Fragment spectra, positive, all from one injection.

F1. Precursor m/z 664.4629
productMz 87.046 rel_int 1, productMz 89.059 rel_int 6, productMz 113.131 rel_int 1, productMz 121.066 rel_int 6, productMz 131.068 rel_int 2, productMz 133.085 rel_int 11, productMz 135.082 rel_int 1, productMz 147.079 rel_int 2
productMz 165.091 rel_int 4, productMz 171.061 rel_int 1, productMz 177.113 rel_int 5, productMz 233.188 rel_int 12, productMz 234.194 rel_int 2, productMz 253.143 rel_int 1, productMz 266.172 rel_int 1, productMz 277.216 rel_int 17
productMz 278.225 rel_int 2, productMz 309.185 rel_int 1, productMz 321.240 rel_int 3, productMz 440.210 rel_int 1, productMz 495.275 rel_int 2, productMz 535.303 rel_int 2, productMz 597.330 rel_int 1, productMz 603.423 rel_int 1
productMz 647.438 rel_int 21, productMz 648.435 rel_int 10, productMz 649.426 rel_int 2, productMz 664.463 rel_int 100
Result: Composition C34H66NO11+; not identified further. tR 621 s.

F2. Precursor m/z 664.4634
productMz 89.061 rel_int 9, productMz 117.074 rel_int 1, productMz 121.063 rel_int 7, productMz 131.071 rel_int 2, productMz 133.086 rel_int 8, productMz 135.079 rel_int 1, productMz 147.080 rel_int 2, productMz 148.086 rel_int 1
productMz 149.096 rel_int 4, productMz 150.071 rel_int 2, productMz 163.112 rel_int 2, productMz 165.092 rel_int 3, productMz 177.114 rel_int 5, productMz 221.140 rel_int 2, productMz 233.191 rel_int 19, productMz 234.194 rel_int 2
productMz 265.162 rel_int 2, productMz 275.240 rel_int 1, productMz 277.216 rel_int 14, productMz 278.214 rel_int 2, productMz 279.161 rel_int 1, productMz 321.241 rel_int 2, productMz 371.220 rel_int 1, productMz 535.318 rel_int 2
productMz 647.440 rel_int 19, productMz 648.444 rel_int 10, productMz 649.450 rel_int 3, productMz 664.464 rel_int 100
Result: Composition C34H66NO11+; not identified further. tR 654 s.

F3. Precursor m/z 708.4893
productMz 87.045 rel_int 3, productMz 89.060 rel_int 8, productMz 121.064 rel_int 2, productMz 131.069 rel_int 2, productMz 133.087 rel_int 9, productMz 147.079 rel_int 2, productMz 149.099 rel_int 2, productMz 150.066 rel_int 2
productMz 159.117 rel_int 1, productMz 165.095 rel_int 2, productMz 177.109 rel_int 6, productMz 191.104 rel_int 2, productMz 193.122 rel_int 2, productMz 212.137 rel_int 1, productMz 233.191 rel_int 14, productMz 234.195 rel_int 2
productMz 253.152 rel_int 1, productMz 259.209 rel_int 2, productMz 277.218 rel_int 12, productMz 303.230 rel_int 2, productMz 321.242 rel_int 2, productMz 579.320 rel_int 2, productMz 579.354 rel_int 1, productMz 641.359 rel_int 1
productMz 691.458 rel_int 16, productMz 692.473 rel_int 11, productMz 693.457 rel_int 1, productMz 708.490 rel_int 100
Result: Likely formula C36H66O12 ([M+NH4]+, ion C36H70NO12+). tR 656 s.
Ranked candidates for C36H66O12 [M+NH4]+: Octoxynol-11, CC(C)(C)CC(C)(C)c1ccc(OCCOCCOCCOCCOCCOCCOCCOCCOCCOCCOCCO)cc1 0.51; CCCCCCCCc1ccc(OCCOCCOCCOCCOCCOCCOCCOCCOCCOCCOCCO)cc1 0.11; none of these 0.38

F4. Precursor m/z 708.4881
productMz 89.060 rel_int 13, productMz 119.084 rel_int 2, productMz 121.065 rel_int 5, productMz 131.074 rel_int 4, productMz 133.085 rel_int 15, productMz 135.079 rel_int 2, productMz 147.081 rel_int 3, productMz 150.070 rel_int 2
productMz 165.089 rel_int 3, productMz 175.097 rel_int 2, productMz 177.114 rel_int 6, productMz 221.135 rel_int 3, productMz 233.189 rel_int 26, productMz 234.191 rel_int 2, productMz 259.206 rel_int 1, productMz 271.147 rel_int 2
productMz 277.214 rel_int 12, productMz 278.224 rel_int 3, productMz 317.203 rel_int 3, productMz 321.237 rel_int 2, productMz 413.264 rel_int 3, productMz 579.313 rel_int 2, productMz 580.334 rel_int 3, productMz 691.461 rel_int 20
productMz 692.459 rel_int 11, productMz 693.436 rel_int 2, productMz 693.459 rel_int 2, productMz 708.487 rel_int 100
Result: Composition C36H70NO12+; not identified further. tR 689 s.

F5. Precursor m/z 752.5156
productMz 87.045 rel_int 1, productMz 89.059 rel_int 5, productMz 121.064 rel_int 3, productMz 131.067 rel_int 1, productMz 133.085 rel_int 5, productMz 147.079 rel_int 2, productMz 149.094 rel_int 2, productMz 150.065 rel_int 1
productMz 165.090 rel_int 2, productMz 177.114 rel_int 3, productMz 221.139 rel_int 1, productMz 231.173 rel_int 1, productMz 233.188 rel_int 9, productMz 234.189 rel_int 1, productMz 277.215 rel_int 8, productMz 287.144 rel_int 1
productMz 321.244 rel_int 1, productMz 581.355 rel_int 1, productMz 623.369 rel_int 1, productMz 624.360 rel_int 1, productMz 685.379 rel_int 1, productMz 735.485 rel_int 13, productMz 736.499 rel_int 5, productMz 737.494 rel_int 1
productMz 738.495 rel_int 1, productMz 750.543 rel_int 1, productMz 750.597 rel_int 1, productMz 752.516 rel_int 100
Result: Composition C38H74NO13+; not identified further. tR 726 s.

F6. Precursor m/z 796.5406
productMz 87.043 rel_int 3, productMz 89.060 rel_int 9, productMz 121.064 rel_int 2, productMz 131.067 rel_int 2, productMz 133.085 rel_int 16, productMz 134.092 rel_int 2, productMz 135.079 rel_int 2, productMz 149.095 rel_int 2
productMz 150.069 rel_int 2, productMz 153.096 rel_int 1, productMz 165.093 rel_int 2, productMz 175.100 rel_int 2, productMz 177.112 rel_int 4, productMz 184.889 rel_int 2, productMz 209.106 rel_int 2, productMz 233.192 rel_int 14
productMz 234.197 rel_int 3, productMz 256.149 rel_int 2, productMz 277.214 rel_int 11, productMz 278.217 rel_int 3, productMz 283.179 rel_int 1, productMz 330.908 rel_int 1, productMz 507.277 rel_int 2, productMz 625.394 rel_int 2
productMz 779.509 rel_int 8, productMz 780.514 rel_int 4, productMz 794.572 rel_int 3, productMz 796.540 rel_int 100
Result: Composition C40H78NO14+; not identified further. tR 728 s.

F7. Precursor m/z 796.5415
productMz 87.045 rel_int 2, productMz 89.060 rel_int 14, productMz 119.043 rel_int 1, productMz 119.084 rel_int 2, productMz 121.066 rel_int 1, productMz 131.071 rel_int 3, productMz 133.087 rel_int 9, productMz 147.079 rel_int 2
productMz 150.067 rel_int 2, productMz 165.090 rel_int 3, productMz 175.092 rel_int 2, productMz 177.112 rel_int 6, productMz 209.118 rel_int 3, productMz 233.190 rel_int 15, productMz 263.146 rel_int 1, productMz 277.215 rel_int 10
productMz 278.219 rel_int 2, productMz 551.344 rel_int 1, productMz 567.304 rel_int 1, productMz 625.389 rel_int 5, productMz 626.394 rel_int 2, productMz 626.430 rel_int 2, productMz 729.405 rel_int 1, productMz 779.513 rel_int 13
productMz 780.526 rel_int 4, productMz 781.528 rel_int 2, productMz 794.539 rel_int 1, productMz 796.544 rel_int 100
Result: Composition C40H78NO14+; not identified further. tR 760 s.

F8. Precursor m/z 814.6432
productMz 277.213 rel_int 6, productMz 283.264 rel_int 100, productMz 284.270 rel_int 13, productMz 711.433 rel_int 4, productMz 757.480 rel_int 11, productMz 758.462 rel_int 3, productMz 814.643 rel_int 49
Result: Likely formula C46H84O10 ([M+NH4]+, ion C46H88NO10+). tR 814 s.
Ranked candidates for C46H84O10 [M+NH4]+: CCCCCCCCCCCCCCCC(=O)OCCOCCOCCOCCOCCOCCOCCOCCOc1ccc(CCCCCCCC)cc1 0.45; none of these 0.55

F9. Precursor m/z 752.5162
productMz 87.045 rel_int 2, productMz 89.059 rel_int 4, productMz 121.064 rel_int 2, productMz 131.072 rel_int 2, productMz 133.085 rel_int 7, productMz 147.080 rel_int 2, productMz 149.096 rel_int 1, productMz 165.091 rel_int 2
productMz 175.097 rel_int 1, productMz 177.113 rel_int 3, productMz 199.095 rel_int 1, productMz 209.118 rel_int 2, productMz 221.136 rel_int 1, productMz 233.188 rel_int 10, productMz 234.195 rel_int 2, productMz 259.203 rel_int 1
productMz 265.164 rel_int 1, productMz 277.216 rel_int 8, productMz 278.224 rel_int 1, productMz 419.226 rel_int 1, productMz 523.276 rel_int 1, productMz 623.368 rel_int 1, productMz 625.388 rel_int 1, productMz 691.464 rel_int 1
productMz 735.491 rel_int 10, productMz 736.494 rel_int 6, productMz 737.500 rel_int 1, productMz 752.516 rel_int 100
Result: Composition C38H74NO13+; not identified further. tR 825 s.

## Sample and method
Source: Citrus sinensis
Instrument: maXis 4G
Material: leaf
Extract: ethanol (100%)
Title: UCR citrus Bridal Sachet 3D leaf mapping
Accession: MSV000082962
